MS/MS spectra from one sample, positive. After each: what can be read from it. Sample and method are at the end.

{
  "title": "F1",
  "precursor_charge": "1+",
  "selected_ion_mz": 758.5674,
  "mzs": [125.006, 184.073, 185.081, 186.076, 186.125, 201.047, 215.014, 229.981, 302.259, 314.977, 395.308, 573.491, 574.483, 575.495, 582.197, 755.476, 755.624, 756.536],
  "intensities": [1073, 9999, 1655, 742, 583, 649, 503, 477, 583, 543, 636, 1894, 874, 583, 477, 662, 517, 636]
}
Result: phosphatidylcholine; PC 34:2; C42H80NO8P; [M+H]+. Only the total of carbons and double bonds is known. Retention 11.7 min.

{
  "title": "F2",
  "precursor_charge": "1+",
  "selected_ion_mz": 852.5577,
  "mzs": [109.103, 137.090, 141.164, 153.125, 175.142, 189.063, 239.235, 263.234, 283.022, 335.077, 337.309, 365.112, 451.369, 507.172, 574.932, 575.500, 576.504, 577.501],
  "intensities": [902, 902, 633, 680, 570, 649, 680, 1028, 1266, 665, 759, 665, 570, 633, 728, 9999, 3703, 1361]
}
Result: [M+NH4]+ of PI 34:2, C43H79O13P (rule-based lipid annotation). Only the total of carbons and double bonds is known. Retention 12.2 min.

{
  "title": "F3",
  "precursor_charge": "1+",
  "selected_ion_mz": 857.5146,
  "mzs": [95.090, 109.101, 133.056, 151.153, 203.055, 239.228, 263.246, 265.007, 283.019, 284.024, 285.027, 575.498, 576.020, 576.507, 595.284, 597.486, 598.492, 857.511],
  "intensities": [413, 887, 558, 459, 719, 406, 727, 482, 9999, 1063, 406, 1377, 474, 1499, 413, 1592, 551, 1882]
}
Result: Ion C43H79NaO13P+, likely [M+Na]+ of C43H79O13P; structure open. Likely class: Glycerophospholipids. Retention 11.7 min.

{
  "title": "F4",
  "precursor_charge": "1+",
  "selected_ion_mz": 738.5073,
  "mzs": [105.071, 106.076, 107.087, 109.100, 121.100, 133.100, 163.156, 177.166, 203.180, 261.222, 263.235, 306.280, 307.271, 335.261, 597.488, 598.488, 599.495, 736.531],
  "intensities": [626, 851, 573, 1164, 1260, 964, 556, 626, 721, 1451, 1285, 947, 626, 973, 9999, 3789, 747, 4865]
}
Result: [M+H]+ of PE 36:5, C41H72NO8P (rule-based lipid annotation). Retention 12.5 min.

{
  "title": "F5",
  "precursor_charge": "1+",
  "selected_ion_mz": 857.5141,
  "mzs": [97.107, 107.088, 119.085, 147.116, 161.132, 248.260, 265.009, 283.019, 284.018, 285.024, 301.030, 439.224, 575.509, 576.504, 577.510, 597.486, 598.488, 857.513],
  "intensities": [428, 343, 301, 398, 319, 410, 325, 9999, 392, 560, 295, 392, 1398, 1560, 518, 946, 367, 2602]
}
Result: Ion C43H79NaO13P+, likely [M+Na]+ of C43H79O13P; structure open. Likely class: Glycerophospholipids. Retention 12.2 min.

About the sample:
Sample origin: Solanum tuberosum
Acquired on: maXis Impact
Flesh color: White
Method: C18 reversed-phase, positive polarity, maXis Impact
Treatment: Baked
Material: potato tuber
Strain: Atlantic
Dataset: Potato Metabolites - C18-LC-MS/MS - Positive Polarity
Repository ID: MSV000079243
